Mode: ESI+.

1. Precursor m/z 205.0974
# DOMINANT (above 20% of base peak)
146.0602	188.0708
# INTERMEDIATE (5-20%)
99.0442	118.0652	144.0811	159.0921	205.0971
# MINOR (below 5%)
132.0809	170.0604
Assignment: Tryptophan, C11H12N2O2, [M+H]+, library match (level 2). SMILES NC(Cc1c[nH]c2ccccc12)C(=O)O The isomer O=C(O)CNCc1c[nH]c2ccccc12 fits about as well. (Organoheterocyclic compounds / Indoles and derivatives). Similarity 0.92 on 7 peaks. RT 2.2 min.
Assigned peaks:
- 118.0652 C8H8N+ loss of C3H5NO2
- 132.0809 C9H10N+ loss of C2H3NO2
- 144.0811 C10H10N+ loss of CH3NO2
- 146.0602 C9H8NO+ loss of C2H5NO
- 159.0921 C10H11N2+ loss of CH2O2
- 170.0604 C11H8NO+ loss of H2O + NH3
- 188.0708 C11H10NO2+ loss of NH3
- 205.0971 C11H13N2O2+ (precursor)

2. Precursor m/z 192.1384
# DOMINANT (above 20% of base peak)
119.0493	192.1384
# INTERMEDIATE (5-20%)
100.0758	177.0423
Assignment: Ion formula C12H18NO+; adduct and structure open. Likely class: Benzene and substituted derivatives. RT 2.2 min.
Assigned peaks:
- 100.0758 C5H10NO+ loss of C7H8
- 119.0493 C8H7O+ loss of C4H11N
- 192.1384 C12H18NO+ (precursor)

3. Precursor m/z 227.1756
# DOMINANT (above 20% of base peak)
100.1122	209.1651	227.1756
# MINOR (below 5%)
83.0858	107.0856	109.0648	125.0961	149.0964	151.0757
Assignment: Ion formula C12H23N2O2+; adduct and structure open. RT 2.1 min.
Assigned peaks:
- 83.0858 C6H11+
- 100.1122 C6H14N+
- 107.0856 C8H11+
- 109.0648 C7H9O+
- 125.0961 C8H13O+
- 149.0964 C10H13O+ loss of C2H10N2O
- 209.1651 C12H21N2O+ loss of H2O
- 227.1756 C12H23N2O2+ (precursor)

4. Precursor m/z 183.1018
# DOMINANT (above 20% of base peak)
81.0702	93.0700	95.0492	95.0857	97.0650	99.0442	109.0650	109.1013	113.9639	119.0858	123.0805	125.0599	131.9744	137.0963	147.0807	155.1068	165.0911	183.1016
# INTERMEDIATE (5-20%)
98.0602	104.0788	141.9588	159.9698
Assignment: Ion formula C10H15O3+; adduct and structure open. May be an in-source fragment. RT 2.2 min.
Assigned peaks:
- 81.0702 C6H9+
- 93.0700 C7H9+ loss of C3H6O3
- 95.0492 C6H7O+ loss of C4H8O2
- 95.0857 C7H11+ loss of C3H4O3
- 97.0650 C6H9O+ loss of C4H6O2
- 99.0442 C5H7O2+ loss of C5H8O
- 109.0650 C7H9O+ loss of C3H6O2
- 109.1013 C8H13+ loss of C2H2O3
- 119.0858 C9H11+ loss of CH2O2 + H2O
- 123.0805 C8H11O+ loss of C2H4O2
- 125.0599 C7H9O2+ loss of C3H6O
- 137.0963 C9H13O+ loss of CH2O2
- 147.0807 C10H11O+ loss of 2 H2O
- 155.1068 C9H15O2+ loss of CO
- 165.0911 C10H13O2+ loss of H2O
- 183.1016 C10H15O3+ (precursor)

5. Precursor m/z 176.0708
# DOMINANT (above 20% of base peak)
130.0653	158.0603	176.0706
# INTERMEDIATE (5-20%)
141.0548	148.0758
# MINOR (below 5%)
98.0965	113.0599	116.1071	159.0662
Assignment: Ion formula C10H10NO2+; adduct and structure open. RT 2.2 min.
Assigned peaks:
- 130.0653 C9H8N+ loss of CH2O2
- 148.0758 C9H10NO+ loss of CO
- 158.0603 C10H8NO+ loss of H2O
- 176.0706 C10H10NO2+ (precursor)

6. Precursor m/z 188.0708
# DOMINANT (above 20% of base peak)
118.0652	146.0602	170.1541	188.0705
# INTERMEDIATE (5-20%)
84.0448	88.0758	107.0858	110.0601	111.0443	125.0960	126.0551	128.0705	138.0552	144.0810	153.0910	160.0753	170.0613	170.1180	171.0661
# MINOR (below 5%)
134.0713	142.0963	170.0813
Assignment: Ion formula C11H10NO2+; adduct and structure open. RT 2.2 min.
Assigned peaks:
- 84.0448 C4H6NO+
- 111.0443 C6H7O2+ loss of C5H3N
- 118.0652 C8H8N+ loss of C3H2O2
- 138.0552 C7H8NO2+ loss of C4H2
- 144.0810 C10H10N+ loss of CO2
- 146.0602 C9H8NO+ loss of C2H2O
- 160.0753 C10H10NO+ loss of CO
- 188.0705 C11H10NO2+ (precursor)

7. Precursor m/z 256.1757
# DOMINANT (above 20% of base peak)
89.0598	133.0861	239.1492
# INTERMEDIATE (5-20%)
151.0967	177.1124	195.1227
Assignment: Best structure, with high confidence: pentaethylene glycol, OCCOCCOCCOCCOCCO (C10H22O6, [M+NH4]+). Likely class: Organooxygen compounds. RT 2.1 min.
Ranked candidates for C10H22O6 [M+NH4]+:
- pentaethylene glycol, OCCOCCOCCOCCOCCO (91%)
- other (9%)
Assigned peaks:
- 89.0598 C4H9O2+ (piece *CCOCCO)
- 133.0861 C6H13O3+ (piece *CCOCCOCCO)
- 151.0967 C6H15O4+ (piece *OCCOCCOCCO)
- 177.1124 C8H17O4+ (piece *CCOCCOCCOCCO)
- 195.1227 C8H19O5+ (piece *OCCOCCOCCOCCO)
- 239.1492 C10H23O6+ loss of NH3

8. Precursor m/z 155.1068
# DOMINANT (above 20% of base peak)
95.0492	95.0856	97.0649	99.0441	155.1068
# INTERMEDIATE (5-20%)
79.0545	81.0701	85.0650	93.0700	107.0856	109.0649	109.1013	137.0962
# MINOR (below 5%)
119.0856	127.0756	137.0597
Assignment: Ion formula C9H15O2+; adduct and structure open. RT 2.2 min.
Assigned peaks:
- 79.0545 C6H7+ loss of C3H8O2
- 81.0701 C6H9+ loss of C3H6O2
- 85.0650 C5H9O+ loss of C4H6O
- 93.0700 C7H9+ loss of C2H6O2
- 95.0492 C6H7O+ loss of C3H8O
- 95.0856 C7H11+ loss of C2H4O2
- 97.0649 C6H9O+ loss of C3H6O
- 99.0441 C5H7O2+ loss of C4H8
- 107.0856 C8H11+ loss of CH4O2
- 109.0649 C7H9O+ loss of C2H6O
- 109.1013 C8H13+ loss of CH2O2
- 119.0856 C9H11+ loss of 2 H2O
- 127.0756 C7H11O2+ loss of C2H4
- 137.0962 C9H13O+ loss of H2O
- 155.1068 C9H15O2+ (precursor)

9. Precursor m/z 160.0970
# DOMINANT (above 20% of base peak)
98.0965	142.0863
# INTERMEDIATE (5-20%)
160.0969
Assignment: Likely formula C7H13NO3 ([M+H]+, ion C7H14NO3+). RT 2.1 min.
Assigned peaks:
- 98.0965 C6H12N+ loss of CH2O3
- 142.0863 C7H12NO2+ loss of H2O
- 160.0969 C7H14NO3+ (precursor)

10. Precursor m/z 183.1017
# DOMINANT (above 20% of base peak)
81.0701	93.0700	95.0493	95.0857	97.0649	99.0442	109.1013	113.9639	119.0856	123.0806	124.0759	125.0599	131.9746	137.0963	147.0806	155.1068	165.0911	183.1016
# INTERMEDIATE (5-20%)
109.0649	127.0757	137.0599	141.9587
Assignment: Ion formula C10H15O3+; adduct and structure open. May be an in-source fragment. RT 2.0 min.
Assigned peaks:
- 81.0701 C6H9+
- 93.0700 C7H9+ loss of C3H6O3
- 95.0493 C6H7O+ loss of C4H8O2
- 95.0857 C7H11+ loss of C3H4O3
- 97.0649 C6H9O+ loss of C4H6O2
- 99.0442 C5H7O2+ loss of C5H8O
- 109.0649 C7H9O+ loss of C3H6O2
- 109.1013 C8H13+ loss of C2H2O3
- 119.0856 C9H11+ loss of CH2O2 + H2O
- 123.0806 C8H11O+ loss of C2H4O2
- 125.0599 C7H9O2+ loss of C3H6O
- 127.0757 C7H11O2+ loss of C3H4O
- 137.0599 C8H9O2+ loss of C2H6O
- 137.0963 C9H13O+ loss of CH2O2
- 147.0806 C10H11O+ loss of 2 H2O
- 155.1068 C9H15O2+ loss of CO
- 165.0911 C10H13O2+ loss of H2O
- 183.1016 C10H15O3+ (precursor)

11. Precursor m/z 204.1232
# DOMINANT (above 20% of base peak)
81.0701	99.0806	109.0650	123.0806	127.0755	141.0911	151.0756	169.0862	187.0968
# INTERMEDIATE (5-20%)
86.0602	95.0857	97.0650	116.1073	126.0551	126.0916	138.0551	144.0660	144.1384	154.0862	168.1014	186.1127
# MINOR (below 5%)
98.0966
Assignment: Ion formula C9H18NO4+; adduct and structure open. RT 2.2 min.
Assigned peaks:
- 81.0701 C6H9+
- 95.0857 C7H11+
- 97.0650 C6H9O+
- 99.0806 C6H11O+
- 109.0650 C7H9O+ loss of C2H9NO3
- 123.0806 C8H11O+ loss of CH7NO3
- 127.0755 C7H11O2+ loss of C2H7NO2
- 141.0911 C8H13O2+ loss of CH5NO2
- 151.0756 C9H11O2+ loss of 2 H2O + NH3
- 154.0862 C8H12NO2+ loss of CH6O2
- 168.1014 C9H14NO2+ loss of 2 H2O
- 169.0862 C9H13O3+ loss of H2O + NH3
- 186.1127 C9H16NO3+ loss of H2O
- 187.0968 C9H15O4+ loss of NH3

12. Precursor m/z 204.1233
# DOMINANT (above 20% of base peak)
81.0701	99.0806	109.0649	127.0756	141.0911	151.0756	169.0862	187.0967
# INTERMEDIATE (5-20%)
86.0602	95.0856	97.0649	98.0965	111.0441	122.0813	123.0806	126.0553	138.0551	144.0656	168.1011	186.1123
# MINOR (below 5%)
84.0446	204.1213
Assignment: Ion formula C9H18NO4+; adduct and structure open. RT 2.0 min.
Assigned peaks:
- 81.0701 C6H9+
- 95.0856 C7H11+
- 97.0649 C6H9O+
- 99.0806 C6H11O+
- 109.0649 C7H9O+ loss of C2H9NO3
- 111.0441 C6H7O2+ loss of C3H11NO2
- 123.0806 C8H11O+ loss of CH7NO3
- 127.0756 C7H11O2+ loss of C2H7NO2
- 141.0911 C8H13O2+ loss of CH5NO2
- 151.0756 C9H11O2+ loss of 2 H2O + NH3
- 168.1011 C9H14NO2+ loss of 2 H2O
- 169.0862 C9H13O3+ loss of H2O + NH3
- 186.1123 C9H16NO3+ loss of H2O
- 187.0967 C9H15O4+ loss of NH3
- 204.1213 C9H18NO4+ (precursor)

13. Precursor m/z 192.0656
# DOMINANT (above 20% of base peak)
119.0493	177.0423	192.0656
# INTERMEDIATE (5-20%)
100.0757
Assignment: Likely formula C10H9NO3 ([M+H]+, ion C10H10NO3+). RT 2.1 min.
Assigned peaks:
- 119.0493 C8H7O+ loss of C2H3NO2
- 177.0423 C9H7NO3+•
- 192.0656 C10H10NO3+ (precursor)

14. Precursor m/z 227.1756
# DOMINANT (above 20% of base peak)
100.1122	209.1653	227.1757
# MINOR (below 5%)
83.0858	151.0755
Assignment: Ion formula C12H23N2O2+; adduct and structure open. RT 2.0 min.
Assigned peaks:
- 83.0858 C6H11+
- 100.1122 C6H14N+
- 209.1653 C12H21N2O+ loss of H2O
- 227.1757 C12H23N2O2+ (precursor)

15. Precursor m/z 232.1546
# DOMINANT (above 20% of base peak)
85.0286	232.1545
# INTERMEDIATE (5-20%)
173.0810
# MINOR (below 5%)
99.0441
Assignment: Ion formula C11H22NO4+; adduct and structure open. RT 2.1 min.
Assigned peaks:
- 85.0286 C4H5O2+
- 99.0441 C5H7O2+
- 173.0810 C8H13O4+ loss of C3H9N
- 232.1545 C11H22NO4+ (precursor)

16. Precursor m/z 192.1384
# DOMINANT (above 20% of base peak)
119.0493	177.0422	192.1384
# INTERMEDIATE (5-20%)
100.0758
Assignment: Ion formula C12H18NO+; adduct and structure open. Likely class: Benzene and substituted derivatives. RT 2.0 min.
Assigned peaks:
- 100.0758 C5H10NO+ loss of C7H8
- 119.0493 C8H7O+ loss of C4H11N
- 192.1384 C12H18NO+ (precursor)

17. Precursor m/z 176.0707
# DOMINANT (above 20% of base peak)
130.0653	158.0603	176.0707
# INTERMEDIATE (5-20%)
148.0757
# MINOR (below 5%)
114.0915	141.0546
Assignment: Ion formula C10H10NO2+; adduct and structure open. RT 2.3 min.
Assigned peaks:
- 130.0653 C9H8N+ loss of CH2O2
- 148.0757 C9H10NO+ loss of CO
- 158.0603 C10H8NO+ loss of H2O
- 176.0707 C10H10NO2+ (precursor)

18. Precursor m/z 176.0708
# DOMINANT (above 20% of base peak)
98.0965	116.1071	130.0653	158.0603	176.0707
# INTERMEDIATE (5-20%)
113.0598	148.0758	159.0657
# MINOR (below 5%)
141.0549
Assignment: Likely formula C10H9NO2 ([M+H]+, ion C10H10NO2+). RT 2.0 min.
Assigned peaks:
- 130.0653 C9H8N+ loss of CH2O2
- 148.0758 C9H10NO+ loss of CO
- 158.0603 C10H8NO+ loss of H2O
- 176.0707 C10H10NO2+ (precursor)

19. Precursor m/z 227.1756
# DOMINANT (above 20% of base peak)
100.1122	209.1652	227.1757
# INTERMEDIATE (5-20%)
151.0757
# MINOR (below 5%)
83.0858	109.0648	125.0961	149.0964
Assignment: Ion formula C12H23N2O2+; adduct and structure open. RT 2.2 min.
Assigned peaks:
- 83.0858 C6H11+
- 100.1122 C6H14N+
- 109.0648 C7H9O+
- 125.0961 C8H13O+
- 149.0964 C10H13O+ loss of C2H10N2O
- 209.1652 C12H21N2O+ loss of H2O
- 227.1757 C12H23N2O2+ (precursor)

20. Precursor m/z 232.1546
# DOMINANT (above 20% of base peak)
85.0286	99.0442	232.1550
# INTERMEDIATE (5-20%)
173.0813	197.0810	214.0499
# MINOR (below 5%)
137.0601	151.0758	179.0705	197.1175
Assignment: [M+H]+ of CAR 4:0, C11H21NO4 (rule-based lipid annotation). RT 2.2 min.
Assigned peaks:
- 85.0286 C4H5O2+
- 99.0442 C5H7O2+
- 137.0601 C8H9O2+ loss of C3H13NO2
- 151.0758 C9H11O2+ loss of C2H11NO2
- 173.0813 C8H13O4+ loss of C3H9N
- 197.1175 C11H17O3+ loss of H2O + NH3
- 232.1550 C11H22NO4+ (precursor)

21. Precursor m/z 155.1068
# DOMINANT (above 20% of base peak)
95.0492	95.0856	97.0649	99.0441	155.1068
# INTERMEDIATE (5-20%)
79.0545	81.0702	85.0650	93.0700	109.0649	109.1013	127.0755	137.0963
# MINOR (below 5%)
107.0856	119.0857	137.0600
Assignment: Ion formula C9H15O2+; adduct and structure open. RT 2.1 min.
Assigned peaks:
- 79.0545 C6H7+ loss of C3H8O2
- 81.0702 C6H9+ loss of C3H6O2
- 85.0650 C5H9O+ loss of C4H6O
- 93.0700 C7H9+ loss of C2H6O2
- 95.0492 C6H7O+ loss of C3H8O
- 95.0856 C7H11+ loss of C2H4O2
- 97.0649 C6H9O+ loss of C3H6O
- 99.0441 C5H7O2+ loss of C4H8
- 107.0856 C8H11+ loss of CH4O2
- 109.0649 C7H9O+ loss of C2H6O
- 109.1013 C8H13+ loss of CH2O2
- 119.0857 C9H11+ loss of 2 H2O
- 127.0755 C7H11O2+ loss of C2H4
- 137.0963 C9H13O+ loss of H2O
- 155.1068 C9H15O2+ (precursor)

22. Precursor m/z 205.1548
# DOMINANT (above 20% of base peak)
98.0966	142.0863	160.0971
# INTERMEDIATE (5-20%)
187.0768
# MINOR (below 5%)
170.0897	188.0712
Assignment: Ion formula C9H21N2O3+; adduct and structure open. RT 2.0 min.
Assigned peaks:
- 98.0966 C6H12N+
- 142.0863 C7H12NO2+ loss of C2H9NO
- 160.0971 C7H14NO3+ loss of C2H7N

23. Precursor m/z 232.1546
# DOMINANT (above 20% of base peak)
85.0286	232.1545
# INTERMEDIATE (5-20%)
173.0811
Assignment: Ion formula C11H22NO4+; adduct and structure open. RT 2.0 min.
Assigned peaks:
- 85.0286 C4H5O2+
- 173.0811 C8H13O4+ loss of C3H9N
- 232.1545 C11H22NO4+ (precursor)

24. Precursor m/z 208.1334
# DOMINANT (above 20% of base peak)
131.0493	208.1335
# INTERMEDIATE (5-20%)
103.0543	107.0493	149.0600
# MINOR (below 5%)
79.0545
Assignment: Ion formula C12H18NO2+; adduct and structure open. RT 2.1 min.
Assigned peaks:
- 79.0545 C6H7+
- 103.0543 C8H7+
- 107.0493 C7H7O+
- 131.0493 C9H7O+ loss of C3H11NO
- 149.0600 C9H9O2+ loss of C3H9N
- 208.1335 C12H18NO2+ (precursor)

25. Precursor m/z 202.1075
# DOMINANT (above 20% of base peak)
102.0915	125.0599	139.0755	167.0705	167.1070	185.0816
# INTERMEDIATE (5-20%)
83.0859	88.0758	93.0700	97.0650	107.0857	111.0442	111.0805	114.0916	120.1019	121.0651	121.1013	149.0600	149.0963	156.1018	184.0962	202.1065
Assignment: Ion formula C9H16NO4+; adduct and structure open. RT 2.2 min.
Assigned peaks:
- 83.0859 C6H11+
- 93.0700 C7H9+
- 97.0650 C6H9O+
- 107.0857 C8H11+ loss of CH5NO4
- 111.0442 C6H7O2+ loss of C3H9NO2
- 111.0805 C7H11O+ loss of C2H5NO3
- 121.0651 C8H9O+ loss of CH7NO3
- 125.0599 C7H9O2+ loss of C2H7NO2
- 139.0755 C8H11O2+ loss of CH5NO2
- 149.0600 C9H9O2+ loss of 2 H2O + NH3
- 156.1018 C8H14NO2+ loss of CH2O2
- 167.0705 C9H11O3+ loss of H2O + NH3
- 184.0962 C9H14NO3+ loss of H2O
- 185.0816 C9H13O4+ loss of NH3
- 202.1065 C9H16NO4+ (precursor)

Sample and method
Source given for the study: environmental samples
Acquired on: Q Exactive
Study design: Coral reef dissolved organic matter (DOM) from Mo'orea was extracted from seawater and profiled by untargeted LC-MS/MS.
Method: Q Exactive LC-MS/MS, PPL extract
Setting: coral reef, Mo'orea
Material: seawater DOM (PPL extract)
Study: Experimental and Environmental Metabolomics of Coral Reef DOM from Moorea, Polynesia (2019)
